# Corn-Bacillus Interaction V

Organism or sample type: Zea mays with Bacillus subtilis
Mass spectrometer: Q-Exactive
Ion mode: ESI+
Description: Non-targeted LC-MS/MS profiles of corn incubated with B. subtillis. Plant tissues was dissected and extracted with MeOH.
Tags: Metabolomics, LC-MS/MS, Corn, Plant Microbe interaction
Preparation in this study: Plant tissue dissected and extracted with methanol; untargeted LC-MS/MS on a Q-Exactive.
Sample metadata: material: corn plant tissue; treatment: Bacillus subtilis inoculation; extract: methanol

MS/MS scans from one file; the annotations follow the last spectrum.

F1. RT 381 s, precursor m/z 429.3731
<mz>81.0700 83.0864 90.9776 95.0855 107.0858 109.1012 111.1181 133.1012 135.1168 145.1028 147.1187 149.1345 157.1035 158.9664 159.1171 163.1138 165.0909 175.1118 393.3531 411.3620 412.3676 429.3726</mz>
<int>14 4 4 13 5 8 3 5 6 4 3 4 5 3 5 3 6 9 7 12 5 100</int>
<ann>"C6H9+" "C6H11+" "" "C7H11+" "C8H11+" "C8H13+" "" "C10H13+" "C10H15+" "" "" "" "" "" "C12H15+" "" "C10H13O2+" "C12H15O+" "C29H45+ loss of 2 H2O" "C29H47O+ loss of H2O" "" "C29H49O2+ precursor"</ann>
F2. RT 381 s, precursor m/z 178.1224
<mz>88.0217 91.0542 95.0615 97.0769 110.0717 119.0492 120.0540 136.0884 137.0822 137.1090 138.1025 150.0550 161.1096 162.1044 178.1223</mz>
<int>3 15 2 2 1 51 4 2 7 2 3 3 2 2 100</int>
<ann>"" "C7H7+ loss of C4H9NO" "" "" "" "C8H7O+ loss of C3H9N" "" "" "" "" "" "" "" "" "C11H16NO+ precursor"</ann>
F3. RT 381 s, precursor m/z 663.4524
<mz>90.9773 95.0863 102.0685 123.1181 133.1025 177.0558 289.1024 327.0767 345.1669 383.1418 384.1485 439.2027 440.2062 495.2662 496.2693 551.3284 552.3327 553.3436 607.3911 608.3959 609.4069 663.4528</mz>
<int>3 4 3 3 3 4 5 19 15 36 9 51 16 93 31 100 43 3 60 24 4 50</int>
<ann>"" "" "" "" "" "" "" "C18H16O4P+" "" "C22H24O4P+" "" "C26H32O4P+" "" "C30H40O4P+" "" "C34H48O4P+" "" "" "C38H56O4P+ loss of C4H8" "" "" "C42H64O4P+ precursor"</ann>
F4. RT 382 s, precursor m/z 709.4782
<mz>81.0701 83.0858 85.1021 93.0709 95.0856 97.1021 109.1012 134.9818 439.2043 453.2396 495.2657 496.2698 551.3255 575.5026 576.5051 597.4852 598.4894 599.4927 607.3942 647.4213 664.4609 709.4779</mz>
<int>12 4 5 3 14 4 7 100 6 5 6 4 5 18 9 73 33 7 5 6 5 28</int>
<ann>"C6H9+" "C6H11+" "C6H13+" "" "C7H11+" "" "C8H13+" "CH5NaO4P+" "" "C22H39NaO6P+" "" "" "" "" "" "" "" "" "" "" "" "C38H71NaO8P+ precursor"</ann>
F5. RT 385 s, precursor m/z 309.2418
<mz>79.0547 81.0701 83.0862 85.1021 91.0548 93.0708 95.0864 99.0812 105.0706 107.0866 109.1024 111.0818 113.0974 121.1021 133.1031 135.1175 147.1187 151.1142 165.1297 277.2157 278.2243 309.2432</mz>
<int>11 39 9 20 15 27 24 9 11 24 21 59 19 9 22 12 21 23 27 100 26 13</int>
<ann>"C6H7+" "C6H9+" "C6H11+" "C6H13+" "C7H7+" "C7H9+" "C7H11+" "C6H11O+" "C8H9+" "C8H11+" "" "" "" "C9H13+" "" "C10H15+" "" "" "" "C18H29O2+ loss of CH4O" "C18H30O2+•" "C19H33O3+ precursor"</ann>
F6. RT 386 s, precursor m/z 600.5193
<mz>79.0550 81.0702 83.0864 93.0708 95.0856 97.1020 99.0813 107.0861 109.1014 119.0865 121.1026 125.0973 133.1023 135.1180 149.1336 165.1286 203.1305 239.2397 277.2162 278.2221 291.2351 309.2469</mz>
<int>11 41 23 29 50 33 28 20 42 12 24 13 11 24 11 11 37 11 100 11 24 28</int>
<ann>"C6H7+" "C6H9+" "C6H11+" "C7H9+" "C7H11+" "C7H13+" "C6H11O+" "C8H11+" "C8H13+" "C9H11+" "" "" "C10H13+" "C10H15+" "C11H17+" "" "C13H17NO+•" "" "C18H29O2+" "" "" "C22H31N+•"</ann>
F7. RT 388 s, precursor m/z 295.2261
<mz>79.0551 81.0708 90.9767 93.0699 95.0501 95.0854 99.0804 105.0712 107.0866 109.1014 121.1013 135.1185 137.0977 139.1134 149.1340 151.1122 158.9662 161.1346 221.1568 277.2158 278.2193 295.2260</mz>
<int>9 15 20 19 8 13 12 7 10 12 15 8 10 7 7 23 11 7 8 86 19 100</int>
<ann>"C6H7+" "C6H9+" "" "C7H9+" "C6H7O+" "C7H11+" "C6H11O+" "" "C8H11+" "C8H13+" "C9H13+" "" "" "" "" "C10H15O+" "" "" "" "C18H29O2+ loss of H2O" "" "C18H31O3+ precursor"</ann>
F8. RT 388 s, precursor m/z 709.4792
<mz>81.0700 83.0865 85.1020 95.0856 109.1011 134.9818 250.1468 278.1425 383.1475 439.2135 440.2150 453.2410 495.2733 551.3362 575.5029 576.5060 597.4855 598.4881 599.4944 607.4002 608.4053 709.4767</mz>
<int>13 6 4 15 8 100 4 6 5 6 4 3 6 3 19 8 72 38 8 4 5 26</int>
<ann>"C6H9+" "C6H11+" "" "C7H11+" "C8H13+" "CH5NaO4P+" "" "" "" "" "" "" "" "" "" "" "" "" "" "" "" "C38H71NaO8P+ precursor"</ann>
F9. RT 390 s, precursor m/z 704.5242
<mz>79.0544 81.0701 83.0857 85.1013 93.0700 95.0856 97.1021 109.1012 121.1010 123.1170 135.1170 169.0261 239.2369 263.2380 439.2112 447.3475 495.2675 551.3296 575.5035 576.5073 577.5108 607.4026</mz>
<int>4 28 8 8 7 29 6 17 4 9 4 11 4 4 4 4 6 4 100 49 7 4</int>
<ann>"" "C6H9+" "C6H11+" "C6H13+" "C7H9+" "C7H11+" "C7H13+" "C8H13+" "C9H13+" "C9H15+" "" "C4H10O5P+" "C16H31O+" "" "" "" "" "" "C37H67O4+" "" "" ""</ann>
F10. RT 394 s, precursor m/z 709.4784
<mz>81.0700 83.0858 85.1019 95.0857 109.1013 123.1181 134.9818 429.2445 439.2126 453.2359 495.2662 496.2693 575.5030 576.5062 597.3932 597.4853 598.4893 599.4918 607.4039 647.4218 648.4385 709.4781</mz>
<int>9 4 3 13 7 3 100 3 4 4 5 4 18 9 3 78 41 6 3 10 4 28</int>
<ann>"C6H9+" "C6H11+" "" "C7H11+" "C8H13+" "" "CH5NaO4P+" "" "" "C22H39NaO6P+" "" "" "" "" "" "" "" "" "" "" "" "C38H71NaO8P+ precursor"</ann>
F11. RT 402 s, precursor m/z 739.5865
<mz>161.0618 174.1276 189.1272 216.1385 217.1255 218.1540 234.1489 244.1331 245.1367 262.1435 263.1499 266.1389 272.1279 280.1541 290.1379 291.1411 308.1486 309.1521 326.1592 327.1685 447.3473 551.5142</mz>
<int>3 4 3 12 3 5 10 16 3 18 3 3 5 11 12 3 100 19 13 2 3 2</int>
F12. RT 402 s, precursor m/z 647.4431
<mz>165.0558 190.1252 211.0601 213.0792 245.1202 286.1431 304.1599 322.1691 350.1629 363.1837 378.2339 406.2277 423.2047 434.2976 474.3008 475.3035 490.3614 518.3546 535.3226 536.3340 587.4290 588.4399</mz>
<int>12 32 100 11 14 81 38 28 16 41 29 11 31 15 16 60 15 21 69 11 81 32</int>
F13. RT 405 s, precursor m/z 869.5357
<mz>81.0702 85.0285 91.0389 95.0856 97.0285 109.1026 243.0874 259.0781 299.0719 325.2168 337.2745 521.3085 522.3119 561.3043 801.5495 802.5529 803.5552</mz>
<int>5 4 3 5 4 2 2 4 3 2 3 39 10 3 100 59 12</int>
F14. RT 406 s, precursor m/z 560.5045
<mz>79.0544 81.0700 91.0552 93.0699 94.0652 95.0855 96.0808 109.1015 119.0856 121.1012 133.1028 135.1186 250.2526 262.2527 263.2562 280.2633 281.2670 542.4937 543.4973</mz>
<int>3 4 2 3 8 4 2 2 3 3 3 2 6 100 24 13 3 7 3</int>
<ann>"" "" "" "" "C6H8N+" "" "" "" "" "" "" "" "C17H32N+" "C18H32N+" "" "C18H34NO+" "" "C36H64NO2+ loss of H2O" ""</ann>
F15. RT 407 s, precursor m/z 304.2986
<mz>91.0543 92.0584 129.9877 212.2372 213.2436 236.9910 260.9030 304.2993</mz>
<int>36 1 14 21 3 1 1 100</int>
<ann>"C7H7+" "" "" "C14H30N+ loss of C7H8" "" "" "" "C21H38N+ precursor"</ann>
F16. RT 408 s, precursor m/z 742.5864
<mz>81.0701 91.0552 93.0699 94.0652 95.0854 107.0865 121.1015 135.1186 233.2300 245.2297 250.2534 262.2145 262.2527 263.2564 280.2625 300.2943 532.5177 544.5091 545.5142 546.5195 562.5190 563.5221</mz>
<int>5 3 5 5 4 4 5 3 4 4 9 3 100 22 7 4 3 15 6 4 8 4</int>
<ann>"C6H9+" "" "C7H9+" "C6H8N+" "C7H11+" "" "C9H13+" "" "" "" "C17H32N+" "" "C18H32N+" "" "C18H34NO+" "" "" "C36H66NO2+" "" "" "C36H68NO3+" ""</ann>
F17. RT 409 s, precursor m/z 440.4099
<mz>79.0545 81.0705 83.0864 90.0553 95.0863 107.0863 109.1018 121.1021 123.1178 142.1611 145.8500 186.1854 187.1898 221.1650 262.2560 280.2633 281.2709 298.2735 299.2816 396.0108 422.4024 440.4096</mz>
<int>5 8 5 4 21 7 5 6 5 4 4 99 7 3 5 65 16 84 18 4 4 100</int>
<ann>"C6H7+" "C6H9+" "C6H11+" "C3H8NO2+" "C7H11+" "C8H11+" "C8H13+" "C9H13+" "C9H15+" "" "" "C11H24NO+" "" "" "" "C18H34NO+" "" "C18H36NO2+" "" "" "" "C27H54NO3+ precursor"</ann>
F18. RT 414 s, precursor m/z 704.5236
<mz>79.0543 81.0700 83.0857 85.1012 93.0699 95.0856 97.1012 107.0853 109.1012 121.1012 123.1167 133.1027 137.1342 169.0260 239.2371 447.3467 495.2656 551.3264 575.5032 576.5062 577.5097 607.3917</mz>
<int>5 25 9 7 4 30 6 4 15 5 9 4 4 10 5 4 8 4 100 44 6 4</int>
<ann>"C6H7+" "C6H9+" "C6H11+" "C6H13+" "C7H9+" "C7H11+" "C7H13+" "" "C8H13+" "C9H13+" "C9H15+" "" "" "C4H10O5P+" "C16H31O+" "" "" "" "C37H67O4+" "" "" ""</ann>
F19. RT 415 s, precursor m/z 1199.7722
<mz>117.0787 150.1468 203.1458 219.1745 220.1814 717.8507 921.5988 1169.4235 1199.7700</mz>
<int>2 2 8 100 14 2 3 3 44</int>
<ann>"" "" "" "C15H23O+ (*Cc1cc(C(C)(C)C)c(O)c(C(C)(C)C)c1)" "" "" "" "" "C73H108NaO12+ precursor"</ann>
F20. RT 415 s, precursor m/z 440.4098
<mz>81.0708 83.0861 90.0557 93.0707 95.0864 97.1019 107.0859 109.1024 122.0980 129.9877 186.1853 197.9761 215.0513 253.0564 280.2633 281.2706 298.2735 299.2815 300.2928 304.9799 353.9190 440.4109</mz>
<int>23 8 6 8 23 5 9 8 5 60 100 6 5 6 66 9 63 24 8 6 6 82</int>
<ann>"C6H9+" "C6H11+" "C3H8NO2+" "C7H9+" "C7H11+" "C7H13+" "C8H11+" "" "" "" "C11H24NO+" "" "" "" "C18H34NO+" "" "C18H36NO2+" "" "" "" "" "C27H54NO3+ precursor"</ann>

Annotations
F1 (429.3731): C29H49O2+; most likely C29H48O2 as [M+H]+. No structure assigned.
Possible structures for C29H48O2 [M+H]+ (probability): CCC(CCC(C)C1CCC2C3C(=O)C=C4CC(O)CCC4(C)C3CCC12C)C(C)C: 46% | Stigmastane-3,6-dione, CCC(CCC(C)C1CCC2C3CC(=O)C4CC(=O)CCC4(C)C3CCC12C)C(C)C: 8% | CCC(CCC(C)C1CCC2C3C(C=O)=C4CC(O)CCC4(C)C3CCC12C)C(C)C: 4% | CCC(CCC(C)C1CCC2C3C(=O)C(=O)C4CCCCC4(C)C3CCC12C)C(C)C: 3% | none of these: 39%
F2 (178.1224): The ion is C11H16NO+.
F3 (663.4524): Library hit: Tris(2,4-di-tert-butylphenyl)phosphate; C42H63O4P; [M+H]+; CC(C)(C)c1ccc(OP(=O)(Oc2ccc(C(C)(C)C)cc2C(C)(C)C)Oc2ccc(C(C)(C)C)cc2C(C)(C)C)c(C(C)(C)C)c1.
F4 (709.4782): C38H71NaO8P+; most likely C38H71O8P as [M+Na]+. No structure assigned. Likely class: Glycerophospholipids.
Possible structures for C38H71O8P [M+Na]+ (probability): CCCCCC=CCC=CCCCCCCCC(=O)OC(COC(=O)CCCCCCCCCCCCCCC)COP(=O)(O)OC: 30% | CCCCCC=CCC=CCCCCCCCC(=O)OCC(COP(=O)(O)OC)OC(=O)CCCCCCCCCCCCCCC (in silico): 5% | CCCCCCC=CCC=CCCCCCCCC(=O)OC(COC(=O)CCCCCCCCCCCCCC)COP(=O)(O)OC: 4% | CCCCCC=CCC=CCCCCCCCCCC(=O)OC(COC(=O)CCCCCCCCCCCCC)COP(=O)(O)OC: 3% | none of these: 58%
F5 (309.2418): The ion is C19H33O3+.
F6 (600.5193): The ion is C35H70NO6+.
F7 (295.2261): The ion is C18H31O3+.
F8 (709.4792): C38H71NaO8P+; most likely C38H71O8P as [M+Na]+. No structure assigned.
Possible structures for C38H71O8P [M+Na]+ (probability): CCCCCC=CCC=CCCCCCCCC(=O)OC(COC(=O)CCCCCCCCCCCCCCC)COP(=O)(O)OC: 30% | CCCCCC=CCC=CCCCCCCCC(=O)OCC(COP(=O)(O)OC)OC(=O)CCCCCCCCCCCCCCC (in silico): 5% | CCCCCCC=CCC=CCCCCCCCC(=O)OC(COC(=O)CCCCCCCCCCCCCC)COP(=O)(O)OC: 4% | CCCCCC=CCC=CCCCCCCCCCC(=O)OC(COC(=O)CCCCCCCCCCCCC)COP(=O)(O)OC: 3% | none of these: 58%
F9 (704.5242): The ion is C38H75NO8P+.
F10 (709.4784): C38H71NaO8P+; most likely C38H71O8P as [M+Na]+. No structure assigned.
Possible structures for C38H71O8P [M+Na]+ (probability): CCCCCC=CCC=CCCCCCCCC(=O)OC(COC(=O)CCCCCCCCCCCCCCC)COP(=O)(O)OC: 30% | CCCCCC=CCC=CCCCCCCCC(=O)OCC(COP(=O)(O)OC)OC(=O)CCCCCCCCCCCCCCC (in silico): 5% | CCCCCCC=CCC=CCCCCCCCC(=O)OC(COC(=O)CCCCCCCCCCCCCC)COP(=O)(O)OC: 4% | CCCCCC=CCC=CCCCCCCCCCC(=O)OC(COC(=O)CCCCCCCCCCCCC)COP(=O)(O)OC: 3% | none of these: 58%
F11 (739.5865): No annotation.
F12 (647.4431): No annotation.
F13 (869.5357): Not annotated.
F14 (560.5045): C36H66NO3+; most likely C36H65NO3 as [M+H]+. No structure assigned.
F15 (304.2986): Benzododecinium, CCCCCCCCCCCC[N+](C)(C)Cc1ccccc1 or a close isomer (C21H38N, [M]+).
Possible structures for C21H38N [M]+ (probability): Benzododecinium, CCCCCCCCCCCC[N+](C)(C)Cc1ccccc1: 92% | none of these: 8%
F16 (742.5864): [M+H]+ of HexCer 36:2;O3, C42H79NO9.
F17 (440.4099): The ion is C27H54NO3+.
F18 (704.5236): The ion is C38H75NO8P+. Likely class: Glycerophospholipids.
F19 (1199.7722): [M+Na]+ of C73H108O12: Antioxidant 1010, CC(C)(C)c1cc(CCC(=O)OCC(COC(=O)CCc2cc(C(C)(C)C)c(O)c(C(C)(C)C)c2)(COC(=O)CCc2cc(C(C)(C)C)c(O)c(C(C)(C)C)c2)COC(=O)CCc2cc(C(C)(C)C)c(O)c(C(C)(C)C)c2)cc(C(C)(C)C)c1O.
Possible structures for C73H108O12 [M+Na]+ (probability): Antioxidant 1010, CC(C)(C)c1cc(CCC(=O)OCC(COC(=O)CCc2cc(C(C)(C)C)c(O)c(C(C)(C)C)c2)(COC(=O)CCc2cc(C(C)(C)C)c(O)c(C(C)(C)C)c2)COC(=O)CCc2cc(C(C)(C)C)c(O)c(C(C)(C)C)c2)cc(C(C)(C)C)c1O: 95% | none of these: 5%
F20 (440.4098): The ion is C27H54NO3+.
